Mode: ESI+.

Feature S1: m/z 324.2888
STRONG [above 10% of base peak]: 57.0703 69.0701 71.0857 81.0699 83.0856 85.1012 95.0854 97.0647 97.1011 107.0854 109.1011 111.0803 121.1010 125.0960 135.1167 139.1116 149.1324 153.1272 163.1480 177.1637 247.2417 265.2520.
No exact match. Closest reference: FA 18:1 amide ([M+H]+ 282.2791), shifted by +42.0106 (+C2H2O). That gives C20H37NO2 ([M+H]+). Reads as an acetyl group added. The link is tentative. Retention 412 s.
Assigned peaks: 57.0703 C4H9+; 69.0701 C5H9+; 71.0857 C5H11+; 81.0699 C6H9+; 83.0856 C6H11+; 85.1012 C6H13+; 95.0854 C7H11+; 97.0647 C6H9O+; 97.1011 C7H13+; 107.0854 C8H11+; 109.1011 C8H13+; 111.0803 C7H11O+; 121.1010 C9H13+; 125.0960 C8H13O+; 135.1167 C10H15+; 139.1116 C9H15O+; 149.1324 C11H17+; 153.1272 C10H17O+; 163.1480 C12H19+; 177.1637 C13H21+; 247.2417 C18H31+; 265.2520 C18H33O+

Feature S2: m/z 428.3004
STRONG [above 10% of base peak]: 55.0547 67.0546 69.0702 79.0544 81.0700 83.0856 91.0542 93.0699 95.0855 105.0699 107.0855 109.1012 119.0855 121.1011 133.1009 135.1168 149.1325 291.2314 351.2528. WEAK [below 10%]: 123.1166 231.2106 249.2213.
Likely formula C23H38O6 ([M+NH4]+, ion C23H42NO6+). Class: Fatty Acyls. Retention 444 s.
Assigned peaks: 55.0547 C4H7+; 67.0546 C5H7+; 69.0702 C5H9+; 79.0544 C6H7+; 81.0700 C6H9+; 83.0856 C6H11+; 91.0542 C7H7+; 93.0699 C7H9+; 95.0855 C7H11+; 105.0699 C8H9+; 107.0855 C8H11+; 109.1012 C8H13+; 119.0855 C9H11+; 121.1011 C9H13+; 123.1166 C9H15+; 133.1009 C10H13+; 135.1168 C10H15+; 149.1325 C11H17+; 231.2106 C17H27+; 249.2213 C17H29O+; 291.2314 C19H31O2+; 351.2528 C21H35O4+

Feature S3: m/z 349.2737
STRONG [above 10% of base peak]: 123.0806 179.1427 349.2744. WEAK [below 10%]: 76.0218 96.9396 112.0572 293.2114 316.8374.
The ion is C22H37O3+. Retention 467 s.
Ranked candidates for C22H36O3 [M+H]+: CCCC=Cc1oc(CCCCCCCCCCC(=O)O)c(C)c1C: 0.13; none of these: 0.87
Assigned peaks: 123.0806 C8H11O+; 179.1427 C12H19O+; 293.2114 C18H29O3+; 349.2744 C22H37O3+ precursor

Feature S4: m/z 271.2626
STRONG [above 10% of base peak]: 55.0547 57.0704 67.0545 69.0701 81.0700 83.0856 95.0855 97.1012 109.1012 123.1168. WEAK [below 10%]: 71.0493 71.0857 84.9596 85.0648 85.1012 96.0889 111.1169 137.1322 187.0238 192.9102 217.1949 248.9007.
Likely formula C17H34O2 ([M+H]+, ion C17H35O2+). Retention 397 s.
Assigned peaks: 55.0547 C4H7+; 57.0704 C4H9+; 67.0545 C5H7+; 69.0701 C5H9+; 71.0493 C4H7O+; 71.0857 C5H11+; 81.0700 C6H9+; 83.0856 C6H11+; 85.0648 C5H9O+; 95.0855 C7H11+; 97.1012 C7H13+; 109.1012 C8H13+; 111.1169 C8H15+; 123.1168 C9H15+; 137.1322 C10H17+

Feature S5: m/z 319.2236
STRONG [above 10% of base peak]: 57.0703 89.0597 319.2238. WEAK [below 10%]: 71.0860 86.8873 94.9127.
The ion is C18H32NaO3+. Another ion of the same compound would help confirm this. Retention 400 s.
Assigned peaks: 57.0703 C4H9+; 71.0860 C5H11+; 319.2238 C18H32NaO3+ precursor

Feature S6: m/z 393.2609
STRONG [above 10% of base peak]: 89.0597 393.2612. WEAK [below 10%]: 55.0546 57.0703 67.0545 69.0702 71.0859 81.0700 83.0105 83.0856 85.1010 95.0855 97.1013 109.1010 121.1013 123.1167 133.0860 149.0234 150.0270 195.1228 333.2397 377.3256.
Likely formula C21H38O5 ([M+Na]+, ion C21H38NaO5+). Retention 444 s.
Assigned peaks: 55.0546 C4H7+; 57.0703 C4H9+; 67.0545 C5H7+; 69.0702 C5H9+; 71.0859 C5H11+; 81.0700 C6H9+; 83.0105 C2H4NaO2+; 83.0856 C6H11+; 85.1010 C6H13+; 95.0855 C7H11+; 97.1013 C7H13+; 109.1010 C8H13+; 121.1013 C9H13+; 123.1167 C9H15+; 195.1228 C8H19O5+; 333.2397 C19H34NaO3+; 393.2612 C21H38NaO5+ precursor

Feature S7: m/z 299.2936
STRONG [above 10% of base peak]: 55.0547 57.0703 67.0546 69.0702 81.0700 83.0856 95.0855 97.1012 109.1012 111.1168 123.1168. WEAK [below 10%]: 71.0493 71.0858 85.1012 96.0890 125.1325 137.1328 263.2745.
Likely formula C19H38O2 ([M+H]+, ion C19H39O2+). Retention 442 s.
Ranked candidates for C19H38O2 [M+H]+: nonadec-10-ene-1,2-diol, CCCCCCCCC=CCCCCCCCC(O)CO: 0.07; 10-hydroxynonadecan-2-one, CCCCCCCCCC(O)CCCCCCCC(C)=O: 0.05; none of these: 0.88
Assigned peaks: 55.0547 C4H7+; 57.0703 C4H9+; 67.0546 C5H7+; 69.0702 C5H9+; 71.0493 C4H7O+; 71.0858 C5H11+; 81.0700 C6H9+; 83.0856 C6H11+; 85.1012 C6H13+; 95.0855 C7H11+; 97.1012 C7H13+; 109.1012 C8H13+; 111.1168 C8H15+; 123.1168 C9H15+; 137.1328 C10H17+

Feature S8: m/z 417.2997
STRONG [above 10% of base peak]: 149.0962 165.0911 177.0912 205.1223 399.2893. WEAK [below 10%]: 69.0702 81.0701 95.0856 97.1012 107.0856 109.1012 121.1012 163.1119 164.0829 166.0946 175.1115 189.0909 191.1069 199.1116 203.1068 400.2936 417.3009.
The ion is C26H41O4+. Class: Prenol lipids. Retention 453 s.
Assigned peaks: 69.0702 C5H9+; 81.0701 C6H9+; 95.0856 C7H11+; 107.0856 C8H11+; 109.1012 C8H13+; 121.1012 C9H13+; 149.0962 C10H13O+; 163.1119 C11H15O+; 165.0911 C10H13O2+; 175.1115 C12H15O+; 177.0912 C11H13O2+; 191.1069 C12H15O2+; 199.1116 C14H15O+; 203.1068 C13H15O2+; 205.1223 C13H17O2+; 399.2893 C26H39O3+; 417.3009 C26H41O4+ precursor

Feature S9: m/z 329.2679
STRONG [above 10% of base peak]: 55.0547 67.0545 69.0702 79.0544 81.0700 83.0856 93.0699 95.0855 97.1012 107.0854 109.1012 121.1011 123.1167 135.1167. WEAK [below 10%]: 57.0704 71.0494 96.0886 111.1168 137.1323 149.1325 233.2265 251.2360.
Likely formula C19H36O4 ([M+H]+, ion C19H37O4+). Class: Fatty Acyls. Retention 400 s.
Assigned peaks: 55.0547 C4H7+; 67.0545 C5H7+; 69.0702 C5H9+; 71.0494 C4H7O+; 79.0544 C6H7+; 81.0700 C6H9+; 83.0856 C6H11+; 93.0699 C7H9+; 95.0855 C7H11+; 97.1012 C7H13+; 107.0854 C8H11+; 109.1012 C8H13+; 111.1168 C8H15+; 121.1011 C9H13+; 123.1167 C9H15+; 135.1167 C10H15+; 137.1323 C10H17+; 149.1325 C11H17+; 233.2265 C17H29+; 251.2360 C17H31O+

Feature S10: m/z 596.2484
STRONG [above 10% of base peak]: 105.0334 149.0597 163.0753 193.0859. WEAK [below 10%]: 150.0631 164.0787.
Likely formula C32H34O10 ([M+NH4]+, ion C32H38NO10+). Retention 413 s.
Assigned peaks: 105.0334 C7H5O+; 149.0597 C9H9O2+; 163.0753 C10H11O2+; 193.0859 C11H13O3+

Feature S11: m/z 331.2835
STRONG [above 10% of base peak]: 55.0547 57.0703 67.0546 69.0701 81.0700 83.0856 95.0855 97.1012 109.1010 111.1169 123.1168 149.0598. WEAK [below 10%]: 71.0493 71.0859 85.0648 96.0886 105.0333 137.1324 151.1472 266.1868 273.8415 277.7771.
Likely formula C19H38O4 ([M+H]+, ion C19H39O4+). Class: Fatty Acyls. Retention 440 s.
Ranked candidates for C19H38O4 [M+H]+: 2,4-dihydroxyheptadecyl acetate, CCCCCCCCCCCCCC(O)CC(O)COC(C)=O: 0.06; [(3R,9R,10R)-9,10-dihydroxyheptadecan-3-yl] acetate, CCCCCCCC(O)C(O)CCCCCC(CC)OC(C)=O: 0.05; CCCCCCCCCCCCCC(CC(O)CO)OC(C)=O (in silico): 0.04; none of these: 0.85
Assigned peaks: 55.0547 C4H7+; 57.0703 C4H9+; 67.0546 C5H7+; 69.0701 C5H9+; 81.0700 C6H9+; 83.0856 C6H11+; 95.0855 C7H11+; 97.1012 C7H13+; 109.1010 C8H13+; 111.1169 C8H15+; 123.1168 C9H15+; 137.1324 C10H17+

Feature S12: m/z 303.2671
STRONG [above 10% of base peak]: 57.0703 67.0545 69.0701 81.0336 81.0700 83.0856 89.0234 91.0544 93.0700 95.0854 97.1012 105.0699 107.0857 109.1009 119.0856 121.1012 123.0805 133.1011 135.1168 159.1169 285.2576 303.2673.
The ion is C21H35O+. Retention 432 s.
Assigned peaks: 57.0703 C4H9+; 67.0545 C5H7+; 69.0701 C5H9+; 81.0336 C5H5O+; 81.0700 C6H9+; 83.0856 C6H11+; 91.0544 C7H7+; 93.0700 C7H9+; 95.0854 C7H11+; 97.1012 C7H13+; 105.0699 C8H9+; 107.0857 C8H11+; 109.1009 C8H13+; 119.0856 C9H11+; 121.1012 C9H13+; 123.0805 C8H11O+; 133.1011 C10H13+; 135.1168 C10H15+; 159.1169 C12H15+; 285.2576 C21H33+; 303.2673 C21H35O+ precursor

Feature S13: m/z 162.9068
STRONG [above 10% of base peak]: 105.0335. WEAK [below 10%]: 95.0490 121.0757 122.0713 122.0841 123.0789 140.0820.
Unassigned. Retention 505 s.

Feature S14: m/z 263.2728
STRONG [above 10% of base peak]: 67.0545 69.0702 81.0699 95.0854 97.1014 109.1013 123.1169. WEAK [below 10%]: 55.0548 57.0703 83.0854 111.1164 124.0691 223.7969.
The ion is C19H35+. Retention 443 s.
Assigned peaks: 55.0548 C4H7+; 57.0703 C4H9+; 67.0545 C5H7+; 69.0702 C5H9+; 81.0699 C6H9+; 83.0854 C6H11+; 95.0854 C7H11+; 97.1014 C7H13+; 109.1013 C8H13+; 111.1164 C8H15+; 123.1169 C9H15+

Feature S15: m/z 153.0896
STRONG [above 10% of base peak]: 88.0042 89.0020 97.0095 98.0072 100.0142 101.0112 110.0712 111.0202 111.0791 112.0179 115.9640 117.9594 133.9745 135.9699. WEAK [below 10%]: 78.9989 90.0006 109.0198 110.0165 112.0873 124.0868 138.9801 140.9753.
Unassigned. Retention 476 s.

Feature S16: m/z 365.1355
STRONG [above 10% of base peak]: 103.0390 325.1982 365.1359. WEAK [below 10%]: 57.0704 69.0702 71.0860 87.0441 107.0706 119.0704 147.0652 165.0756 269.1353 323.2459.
No confident match or formula. Retention 422 s.

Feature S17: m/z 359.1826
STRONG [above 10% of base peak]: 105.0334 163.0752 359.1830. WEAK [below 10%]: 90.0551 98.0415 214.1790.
No annotation. Retention 415 s.

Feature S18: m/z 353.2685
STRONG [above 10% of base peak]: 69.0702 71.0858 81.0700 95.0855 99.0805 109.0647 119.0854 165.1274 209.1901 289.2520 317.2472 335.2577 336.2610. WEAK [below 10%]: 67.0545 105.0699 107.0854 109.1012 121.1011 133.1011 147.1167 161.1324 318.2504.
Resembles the [M+H]+ spectrum of FA 18:2;O (m/z 297.2424); the precursor differs by +C3H4O. Ion C21H37O4+, neutral C21H36O4. Treat the relationship as a lead only. Retention 399 s.
Assigned peaks: 67.0545 C5H7+; 69.0702 C5H9+; 71.0858 C5H11+; 81.0700 C6H9+; 95.0855 C7H11+; 99.0805 C6H11O+; 105.0699 C8H9+; 107.0854 C8H11+; 109.1012 C8H13+; 119.0854 C9H11+; 121.1011 C9H13+; 133.1011 C10H13+; 147.1167 C11H15+; 161.1324 C12H17+; 165.1274 C11H17O+; 289.2520 C20H33O+; 317.2472 C21H33O2+; 335.2577 C21H35O3+

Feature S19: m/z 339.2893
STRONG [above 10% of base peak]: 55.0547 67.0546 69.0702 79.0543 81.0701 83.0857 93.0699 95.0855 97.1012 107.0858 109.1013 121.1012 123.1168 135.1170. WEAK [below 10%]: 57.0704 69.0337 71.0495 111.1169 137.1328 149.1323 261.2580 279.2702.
Likely formula C21H40O4 ([M+H-H2O]+, ion C21H39O3+). Class: Glycerolipids. Retention 453 s.
Assigned peaks: 55.0547 C4H7+; 57.0704 C4H9+; 67.0546 C5H7+; 69.0702 C5H9+; 79.0543 C6H7+; 81.0701 C6H9+; 83.0857 C6H11+; 93.0699 C7H9+; 95.0855 C7H11+; 97.1012 C7H13+; 107.0858 C8H11+; 109.1013 C8H13+; 111.1169 C8H15+; 121.1012 C9H13+; 123.1168 C9H15+; 135.1170 C10H15+; 137.1328 C10H17+; 149.1323 C11H17+

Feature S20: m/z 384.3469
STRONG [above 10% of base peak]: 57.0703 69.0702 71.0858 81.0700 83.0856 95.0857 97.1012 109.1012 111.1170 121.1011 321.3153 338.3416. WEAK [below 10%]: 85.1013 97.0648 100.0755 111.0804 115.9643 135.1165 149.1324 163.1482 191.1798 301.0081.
Likely formula C23H45NO3 ([M+H]+, ion C23H46NO3+). Retention 495 s.
Ranked candidates for C23H45NO3 [M+H]+: 23-amino-23-oxotricosanoic acid, NC(=O)CCCCCCCCCCCCCCCCCCCCCC(=O)O: 0.14; none of these: 0.86
Assigned peaks: 57.0703 C4H9+; 69.0702 C5H9+; 71.0858 C5H11+; 81.0700 C6H9+; 83.0856 C6H11+; 85.1013 C6H13+; 95.0857 C7H11+; 97.0648 C6H9O+; 97.1012 C7H13+; 100.0755 C5H10NO+; 109.1012 C8H13+; 111.0804 C7H11O+; 111.1170 C8H15+; 121.1011 C9H13+; 135.1165 C10H15+; 149.1324 C11H17+; 163.1482 C12H19+; 191.1798 C14H23+; 321.3153 C22H41O+; 338.3416 C22H44NO+

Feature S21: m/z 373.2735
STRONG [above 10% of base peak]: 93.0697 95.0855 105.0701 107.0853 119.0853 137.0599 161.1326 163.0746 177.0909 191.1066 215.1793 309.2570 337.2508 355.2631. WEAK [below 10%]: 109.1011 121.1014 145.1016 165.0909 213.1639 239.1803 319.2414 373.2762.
The ion is C24H37O3+. Class: Steroids and steroid derivatives. Retention 419 s.
Assigned peaks: 93.0697 C7H9+; 95.0855 C7H11+; 105.0701 C8H9+; 107.0853 C8H11+; 109.1011 C8H13+; 119.0853 C9H11+; 121.1014 C9H13+; 137.0599 C8H9O2+; 145.1016 C11H13+; 161.1326 C12H17+; 163.0746 C10H11O2+; 165.0909 C10H13O2+; 177.0909 C11H13O2+; 191.1066 C12H15O2+; 213.1639 C16H21+; 215.1793 C16H23+; 239.1803 C18H23+; 309.2570 C23H33+; 319.2414 C24H31+; 337.2508 C24H33O+; 355.2631 C24H35O2+; 373.2762 C24H37O3+ precursor

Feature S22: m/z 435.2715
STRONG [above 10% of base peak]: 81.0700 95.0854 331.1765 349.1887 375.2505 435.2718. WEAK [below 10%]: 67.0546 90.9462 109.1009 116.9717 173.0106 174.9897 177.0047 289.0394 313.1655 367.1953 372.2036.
Likely formula C23H40O6 ([M+Na]+, ion C23H40NaO6+). Retention 484 s.
Ranked candidates for C23H40O6 [M+Na]+: 2,4-diacetyloxyheptadec-16-enyl acetate, C=CCCCCCCCCCCCC(CC(COC(C)=O)OC(C)=O)OC(C)=O: 0.28; none of these: 0.72
Assigned peaks: 67.0546 C5H7+; 81.0700 C6H9+; 95.0854 C7H11+; 109.1009 C8H13+; 313.1655 C16H25O6+; 375.2505 C21H36NaO4+; 435.2718 C23H40NaO6+ precursor

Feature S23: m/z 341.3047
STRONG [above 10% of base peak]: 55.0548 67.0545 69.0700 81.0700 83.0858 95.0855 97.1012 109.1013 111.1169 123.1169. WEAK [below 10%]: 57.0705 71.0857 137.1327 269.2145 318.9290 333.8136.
The ion is C21H41O3+. Retention 480 s.
Assigned peaks: 55.0548 C4H7+; 57.0705 C4H9+; 67.0545 C5H7+; 69.0700 C5H9+; 71.0857 C5H11+; 81.0700 C6H9+; 83.0858 C6H11+; 95.0855 C7H11+; 97.1012 C7H13+; 109.1013 C8H13+; 111.1169 C8H15+; 123.1169 C9H15+; 137.1327 C10H17+

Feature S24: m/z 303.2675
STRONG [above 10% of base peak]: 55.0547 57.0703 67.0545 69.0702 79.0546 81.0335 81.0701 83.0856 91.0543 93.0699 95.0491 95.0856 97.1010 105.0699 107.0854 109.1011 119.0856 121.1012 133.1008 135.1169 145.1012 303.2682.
The ion is C21H35O+. Retention 465 s.
Ranked candidates for C21H34O [M+H]+: 2-[(8Z,11Z)-heptadeca-8,11-dienyl]furan, CCCCCC=CCC=CCCCCCCCc1ccco1: 0.11; none of these: 0.89
Assigned peaks: 55.0547 C4H7+; 57.0703 C4H9+; 67.0545 C5H7+; 69.0702 C5H9+; 79.0546 C6H7+; 81.0335 C5H5O+; 81.0701 C6H9+; 83.0856 C6H11+; 91.0543 C7H7+; 93.0699 C7H9+; 95.0491 C6H7O+; 95.0856 C7H11+; 97.1010 C7H13+; 105.0699 C8H9+; 107.0854 C8H11+; 109.1011 C8H13+; 119.0856 C9H11+; 121.1012 C9H13+; 133.1008 C10H13+; 135.1169 C10H15+; 145.1012 C11H13+; 303.2682 C21H35O+ precursor

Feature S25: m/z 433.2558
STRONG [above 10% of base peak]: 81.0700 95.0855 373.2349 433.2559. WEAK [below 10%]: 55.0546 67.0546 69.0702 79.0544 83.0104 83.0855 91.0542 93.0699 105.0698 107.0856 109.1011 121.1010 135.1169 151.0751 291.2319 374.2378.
Likely formula C23H38O6 ([M+Na]+, ion C23H38NaO6+). Retention 444 s.
Assigned peaks: 55.0546 C4H7+; 67.0546 C5H7+; 79.0544 C6H7+; 81.0700 C6H9+; 83.0855 C6H11+; 91.0542 C7H7+; 93.0699 C7H9+; 95.0855 C7H11+; 107.0856 C8H11+; 109.1011 C8H13+; 121.1010 C9H13+; 135.1169 C10H15+; 291.2319 C19H31O2+; 373.2349 C21H34NaO4+; 433.2559 C23H38NaO6+ precursor

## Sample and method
Source: Homo sapiens
Instrument: Q Exactive
This injection: dilution factor: DF10; material: feces; method: C18 RP-UHPLC Q Exactive positive; dose: 50 mg feces
Study: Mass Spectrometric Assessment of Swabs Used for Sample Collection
Keywords: Swab, metabolomics, GNPS, feces
